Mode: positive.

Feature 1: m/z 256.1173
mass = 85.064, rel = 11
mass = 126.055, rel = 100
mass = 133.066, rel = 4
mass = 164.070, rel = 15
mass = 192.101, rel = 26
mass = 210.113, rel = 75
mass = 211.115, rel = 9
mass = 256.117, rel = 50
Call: Likely formula C12H17NO5 ([M+H]+, ion C12H18NO5+). Confidence 0.87. Retention 39 s.
Fragment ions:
  256.117 C12H18NO5+ precursor
  210.113 C11H16NO3+
  192.101 C11H14NO2+
  164.070 C9H10NO2+
  133.066 C9H9O+
  126.055 C6H8NO2+
  85.064 C5H9O+

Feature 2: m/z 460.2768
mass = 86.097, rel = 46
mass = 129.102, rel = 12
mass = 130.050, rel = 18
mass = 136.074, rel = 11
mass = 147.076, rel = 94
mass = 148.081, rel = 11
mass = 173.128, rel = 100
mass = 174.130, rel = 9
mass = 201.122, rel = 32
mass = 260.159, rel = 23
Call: Likely formula C20H37N5O7 ([M+H]+, ion C20H38N5O7+). Confidence 0.97. Retention 164 s.
Fragment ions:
  260.159 C11H22N3O4+
  173.128 C8H17N2O2+
  147.076 C5H11N2O3+
  130.050 C5H8NO3+
  129.102 C6H13N2O+
  86.097 C5H12N+

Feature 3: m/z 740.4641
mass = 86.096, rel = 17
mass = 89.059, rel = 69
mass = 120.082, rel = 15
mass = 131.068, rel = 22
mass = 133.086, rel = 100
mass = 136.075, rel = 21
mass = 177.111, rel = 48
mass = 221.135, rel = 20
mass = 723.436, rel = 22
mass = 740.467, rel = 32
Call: Composition C32H70NO17+; not identified further. Class: Organooxygen compounds. Confidence 0.99. Retention 219 s.
Fragment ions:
  740.467 C32H70NO17+ precursor
  723.436 C32H67O17+
  177.111 C8H17O4+
  133.086 C6H13O3+
  89.059 C4H9O2+

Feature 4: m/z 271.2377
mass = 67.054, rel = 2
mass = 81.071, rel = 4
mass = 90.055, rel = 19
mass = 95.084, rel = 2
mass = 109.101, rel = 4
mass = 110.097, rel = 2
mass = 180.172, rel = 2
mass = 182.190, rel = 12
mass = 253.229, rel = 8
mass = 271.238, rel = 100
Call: Tentative composition C15H31N2O2+. Confidence 0.69. Retention 296 s.
Fragment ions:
  271.238 C15H31N2O2+ precursor
  253.229 C15H29N2O+
  182.190 C12H24N+
  110.097 C7H12N+
  109.101 C8H13+
  95.084 C7H11+
  90.055 C3H8NO2+
  81.071 C6H9+
  67.054 C5H7+

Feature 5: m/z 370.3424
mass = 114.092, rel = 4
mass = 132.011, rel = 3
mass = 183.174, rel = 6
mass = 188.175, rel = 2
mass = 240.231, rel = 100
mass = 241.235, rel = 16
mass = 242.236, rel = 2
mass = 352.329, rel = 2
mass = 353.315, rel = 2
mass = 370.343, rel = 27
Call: Likely formula C21H43N3O2 ([M+H]+, ion C21H44N3O2+). Confidence 0.93. Retention 306 s.
Structure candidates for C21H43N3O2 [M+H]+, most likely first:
  N-[3-[4-(2-hydroxyethyl)piperazin-1-yl]propyl]dodecanamide, CCCCCCCCCCCC(=O)NCCCN1CCN(CCO)CC1 18%
  CCCCCCCCCCCC(=O)NCCCNCCCCNC(C)=O (in silico) 15%
  other 67%
Fragment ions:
  370.343 C21H44N3O2+ precursor
  240.231 C15H30NO+
  183.174 C12H23O+

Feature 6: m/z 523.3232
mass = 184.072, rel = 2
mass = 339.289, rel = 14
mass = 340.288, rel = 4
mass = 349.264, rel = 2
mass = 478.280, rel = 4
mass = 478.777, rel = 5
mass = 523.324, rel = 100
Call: Likely formula C27H48O8 ([M+Na]+, ion C27H48NaO8+). Another ion of the same compound would help confirm this. Confidence 0.92. Retention 388 s.

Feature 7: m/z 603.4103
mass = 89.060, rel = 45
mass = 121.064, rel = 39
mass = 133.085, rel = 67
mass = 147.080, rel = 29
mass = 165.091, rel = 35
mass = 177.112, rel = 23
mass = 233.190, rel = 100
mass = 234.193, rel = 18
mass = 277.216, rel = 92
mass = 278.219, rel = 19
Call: Composition C32H59O10+; not identified further. Confidence 0.99. Retention 396 s.
Fragment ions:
  277.216 C18H29O2+
  233.190 C16H25O+
  177.112 C8H17O4+
  165.091 C10H13O2+
  147.080 C10H11O+
  133.085 C6H13O3+
  121.064 C8H9O+
  89.060 C4H9O2+

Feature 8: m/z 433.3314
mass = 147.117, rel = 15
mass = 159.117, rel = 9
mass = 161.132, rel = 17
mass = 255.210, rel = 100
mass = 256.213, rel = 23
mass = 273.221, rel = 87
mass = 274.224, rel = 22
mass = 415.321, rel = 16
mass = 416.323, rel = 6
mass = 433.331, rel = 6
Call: Composition C27H45O4+; not identified further. Confidence 1.00. Retention 415 s.
Fragment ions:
  433.331 C27H45O4+ precursor
  415.321 C27H43O3+
  273.221 C19H29O+
  255.210 C19H27+
  161.132 C12H17+
  159.117 C12H15+
  147.117 C11H15+

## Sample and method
Sample origin: Homo sapiens
Instrument: maXis
Preparation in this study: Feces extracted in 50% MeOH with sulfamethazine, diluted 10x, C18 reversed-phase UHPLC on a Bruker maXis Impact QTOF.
Method: C18 RP-UHPLC, Bruker maXis Impact
Treatment: with buffer
Extract: 50% methanol
Clinical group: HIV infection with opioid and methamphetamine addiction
Material: feces
Study: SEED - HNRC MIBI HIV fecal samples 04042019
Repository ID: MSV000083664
